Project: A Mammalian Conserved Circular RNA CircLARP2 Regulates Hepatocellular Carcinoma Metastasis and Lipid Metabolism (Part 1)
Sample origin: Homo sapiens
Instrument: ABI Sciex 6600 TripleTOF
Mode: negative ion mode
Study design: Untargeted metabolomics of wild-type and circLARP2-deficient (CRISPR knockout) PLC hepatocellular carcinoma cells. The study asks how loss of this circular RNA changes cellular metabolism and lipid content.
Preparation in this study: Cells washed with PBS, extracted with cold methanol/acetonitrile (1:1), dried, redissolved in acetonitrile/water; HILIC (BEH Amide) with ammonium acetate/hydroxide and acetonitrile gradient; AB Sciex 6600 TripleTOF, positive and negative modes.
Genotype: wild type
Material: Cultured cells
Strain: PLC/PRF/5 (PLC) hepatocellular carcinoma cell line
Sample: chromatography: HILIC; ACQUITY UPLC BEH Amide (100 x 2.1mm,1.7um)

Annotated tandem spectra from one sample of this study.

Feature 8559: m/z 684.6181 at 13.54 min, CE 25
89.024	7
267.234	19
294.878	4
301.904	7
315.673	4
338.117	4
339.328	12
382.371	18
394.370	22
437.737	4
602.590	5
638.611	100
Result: Ion formula C41H82NO6-; adduct and structure open. Likely class: Sphingolipids.

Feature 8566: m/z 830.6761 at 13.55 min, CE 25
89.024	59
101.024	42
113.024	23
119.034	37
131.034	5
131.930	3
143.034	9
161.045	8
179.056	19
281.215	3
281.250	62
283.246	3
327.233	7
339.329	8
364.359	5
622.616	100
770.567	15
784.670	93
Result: Ion formula C47H92NO10-; adduct and structure open. Likely class: Sphingolipids.

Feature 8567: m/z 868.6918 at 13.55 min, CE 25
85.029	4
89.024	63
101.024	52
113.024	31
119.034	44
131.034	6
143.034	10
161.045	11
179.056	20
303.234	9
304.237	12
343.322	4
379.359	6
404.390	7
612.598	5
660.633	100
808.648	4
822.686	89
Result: Fragment formulas: 822.686 C49H92NO8-, 660.633 C43H82NO3-. Ion formula C50H94NO10-; adduct and structure open.

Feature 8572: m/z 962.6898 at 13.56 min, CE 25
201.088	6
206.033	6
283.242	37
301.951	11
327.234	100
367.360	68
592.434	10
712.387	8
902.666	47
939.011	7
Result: Fragments: 367.360 C24H47O2-, 327.234 C22H31O2-. Level 3: PC 22:6_24:0 | C54H96NO8P | [M+HCOO]-. Chain lengths come from the fragments; sn-positions and double-bond positions are open.

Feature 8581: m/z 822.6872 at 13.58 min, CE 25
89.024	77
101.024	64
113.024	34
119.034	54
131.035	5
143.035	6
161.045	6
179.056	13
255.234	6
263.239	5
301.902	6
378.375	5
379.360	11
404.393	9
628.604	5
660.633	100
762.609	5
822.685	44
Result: [M-H]- of HexCer 43:2;O2, C49H93NO8.

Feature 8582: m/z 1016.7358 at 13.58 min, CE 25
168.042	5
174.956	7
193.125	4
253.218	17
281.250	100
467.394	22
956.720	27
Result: Ion C59H103NO10P-, likely [M+HCOO]- of C58H102NO8P; structure open. Likely class: Glycerophospholipids.

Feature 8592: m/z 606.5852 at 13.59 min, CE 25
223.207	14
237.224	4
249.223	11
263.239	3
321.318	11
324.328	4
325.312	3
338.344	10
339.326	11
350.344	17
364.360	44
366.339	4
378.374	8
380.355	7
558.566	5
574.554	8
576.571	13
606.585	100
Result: Fragment formulas: 364.360 C24H46NO-, 350.344 C23H44NO-, 249.223 C17H29O-, 223.207 C15H27O-. Ion C39H76NO3-, likely [M-H]- of C39H77NO3; structure open. Likely class: Sphingolipids.

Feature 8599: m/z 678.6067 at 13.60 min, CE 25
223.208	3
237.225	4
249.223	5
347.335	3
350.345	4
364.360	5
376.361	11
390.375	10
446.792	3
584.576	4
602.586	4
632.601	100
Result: Fragments: 632.601 C41H78NO3-, 390.375 C26H48NO-. Ion formula C42H80NO5-; adduct and structure open. Likely class: Sphingolipids.

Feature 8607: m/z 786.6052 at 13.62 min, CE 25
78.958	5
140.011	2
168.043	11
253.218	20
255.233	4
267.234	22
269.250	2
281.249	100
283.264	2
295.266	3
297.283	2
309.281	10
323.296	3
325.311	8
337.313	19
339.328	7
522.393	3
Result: PE 39:1, C44H86NO8P, [M-H]-; phosphatidylethanolamine by its class-specific fragments.

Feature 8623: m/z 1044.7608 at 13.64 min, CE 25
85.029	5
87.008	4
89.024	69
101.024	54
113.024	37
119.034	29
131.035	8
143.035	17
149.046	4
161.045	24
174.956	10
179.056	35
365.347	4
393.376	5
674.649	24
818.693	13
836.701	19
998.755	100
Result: Ion formula C57H106NO15-; adduct and structure open. Likely class: Sphingolipids.

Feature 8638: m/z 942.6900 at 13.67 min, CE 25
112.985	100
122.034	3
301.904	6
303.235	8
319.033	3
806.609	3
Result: Ion formula C50H95F3NO11-; adduct and structure open. Another ion of the same compound would help confirm this.

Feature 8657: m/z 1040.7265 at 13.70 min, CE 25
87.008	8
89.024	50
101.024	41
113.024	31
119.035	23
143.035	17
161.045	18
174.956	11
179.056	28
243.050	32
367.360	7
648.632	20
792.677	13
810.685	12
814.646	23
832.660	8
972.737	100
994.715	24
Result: Ion formula C55H103NNaO15-; adduct and structure open. Another ion of the same compound would help confirm this.

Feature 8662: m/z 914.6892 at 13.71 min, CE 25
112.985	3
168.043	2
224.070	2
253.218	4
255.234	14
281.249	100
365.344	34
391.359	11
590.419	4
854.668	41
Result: Lipid: PC 18:1_24:1 (C50H96NO8P, [M+HCOO]-).

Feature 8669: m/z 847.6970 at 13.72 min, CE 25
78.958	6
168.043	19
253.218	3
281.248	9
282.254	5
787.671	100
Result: Fragments are those of a sphingomyelin. Mass fits SM 41:0;O2, C46H95N2O6P, as [M+HCOO]-.

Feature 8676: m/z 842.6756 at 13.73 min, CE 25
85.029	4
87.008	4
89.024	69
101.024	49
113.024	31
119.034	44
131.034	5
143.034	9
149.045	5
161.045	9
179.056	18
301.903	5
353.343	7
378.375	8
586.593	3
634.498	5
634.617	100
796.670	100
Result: Ion formula C48H92NO10-; adduct and structure open.

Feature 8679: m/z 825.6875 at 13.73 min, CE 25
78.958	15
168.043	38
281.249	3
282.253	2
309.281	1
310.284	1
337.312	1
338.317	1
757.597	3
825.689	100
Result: Assigned ions: 281.249 C18H33O2-, 168.043 C4H11NO4P-. Ion C48H94N2O6P-, likely [M-H]- of C48H95N2O6P; structure open. Likely class: Sphingolipids.

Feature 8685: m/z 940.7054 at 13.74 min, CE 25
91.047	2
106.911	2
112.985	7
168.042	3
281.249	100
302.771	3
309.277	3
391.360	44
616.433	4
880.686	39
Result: Fragment formulas: 391.360 C26H47O2-, 281.249 C18H33O2-. Level 3: PC 18:1_26:2 | C52H98NO8P | [M+HCOO]-.

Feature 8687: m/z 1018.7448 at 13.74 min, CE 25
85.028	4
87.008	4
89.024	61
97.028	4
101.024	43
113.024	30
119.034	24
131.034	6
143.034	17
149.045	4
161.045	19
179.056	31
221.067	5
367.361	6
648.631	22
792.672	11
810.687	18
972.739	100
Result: Ion formula C55H104NO15-; adduct and structure open. Likely class: Sphingolipids.

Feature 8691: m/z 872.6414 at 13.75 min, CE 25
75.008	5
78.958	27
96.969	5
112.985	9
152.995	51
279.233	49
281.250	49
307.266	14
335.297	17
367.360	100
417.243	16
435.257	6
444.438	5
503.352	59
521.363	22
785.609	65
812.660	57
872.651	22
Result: Fragments are those of a phosphatidylserine. Mass fits PS 18:1_24:0, C48H92NO10P, as [M-H]-. Chain lengths come from the fragments; sn-positions and double-bond positions are open.

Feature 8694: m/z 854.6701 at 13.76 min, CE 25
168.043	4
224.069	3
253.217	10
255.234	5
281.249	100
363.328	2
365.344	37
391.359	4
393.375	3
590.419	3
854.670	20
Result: Peaks explained: 391.359 C26H47O2-, 365.344 C24H45O2-, 281.249 C18H33O2-, 255.234 C16H31O2-, 253.217 C16H29O2-. Ion formula C49H93NO8P-; adduct and structure open. Likely class: Glycerophospholipids.

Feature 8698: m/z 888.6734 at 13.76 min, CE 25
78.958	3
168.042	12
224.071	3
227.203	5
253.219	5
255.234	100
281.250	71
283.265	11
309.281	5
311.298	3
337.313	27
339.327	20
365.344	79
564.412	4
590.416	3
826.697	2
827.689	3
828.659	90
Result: Ion formula C49H95NO10P-; adduct and structure open. Likely class: Glycerophospholipids.

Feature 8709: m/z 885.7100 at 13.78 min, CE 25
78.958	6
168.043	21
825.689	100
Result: Assigned ions: 825.689 C48H94N2O6P-, 168.043 C4H11NO4P-. [M+HCOO]- of SM 44:2;O2, C49H97N2O6P.

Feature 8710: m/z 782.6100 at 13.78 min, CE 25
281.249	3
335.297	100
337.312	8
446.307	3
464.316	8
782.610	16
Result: Ion C45H85NO7P-, likely [M-H]- of C45H86NO7P; structure open. Likely class: Glycerophospholipids.

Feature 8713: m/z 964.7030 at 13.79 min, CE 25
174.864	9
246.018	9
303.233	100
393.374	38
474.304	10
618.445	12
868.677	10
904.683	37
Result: Peaks explained: 393.374 C26H49O2-, 303.233 C20H31O2-. [M+HCOO]- of PC 20:4_26:1, C54H98NO8P (rule-based lipid annotation).

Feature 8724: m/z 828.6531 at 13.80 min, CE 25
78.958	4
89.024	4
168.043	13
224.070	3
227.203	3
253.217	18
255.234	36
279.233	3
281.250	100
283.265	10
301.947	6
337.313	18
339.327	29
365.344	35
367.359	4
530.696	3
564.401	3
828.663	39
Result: Tentative composition C47H91NO8P-. Likely class: Glycerophospholipids. May be an in-source fragment of 8698.

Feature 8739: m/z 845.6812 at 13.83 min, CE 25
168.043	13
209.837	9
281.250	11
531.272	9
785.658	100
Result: Peaks explained: 785.658 C45H90N2O6P-, 281.250 C18H33O2-, 168.043 C4H11NO4P-. Level 3: SM 41:1;O2 | C46H93N2O6P | [M+HCOO]-. Sum composition; the individual chains are not resolved.

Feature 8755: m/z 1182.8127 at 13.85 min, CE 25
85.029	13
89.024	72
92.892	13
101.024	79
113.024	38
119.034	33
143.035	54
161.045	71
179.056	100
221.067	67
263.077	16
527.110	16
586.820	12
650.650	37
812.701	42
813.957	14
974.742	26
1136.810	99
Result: Fragments: 1136.810 C60H114NO18-, 179.056 C6H11O6-. Ion formula C61H116NO20-; adduct and structure open. Likely class: Sphingolipids.

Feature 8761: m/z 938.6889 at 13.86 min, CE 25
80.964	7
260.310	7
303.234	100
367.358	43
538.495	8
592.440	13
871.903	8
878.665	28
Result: Fragments are those of a phosphatidylcholine. Mass fits PC 20:4_24:0, C52H96NO8P, as [M+HCOO]-.

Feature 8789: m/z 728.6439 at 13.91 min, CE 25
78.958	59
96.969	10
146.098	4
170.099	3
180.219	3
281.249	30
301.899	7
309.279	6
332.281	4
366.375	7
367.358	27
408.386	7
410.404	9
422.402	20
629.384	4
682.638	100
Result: Ion formula C43H86NO7-; adduct and structure open. Likely class: Sphingolipids.
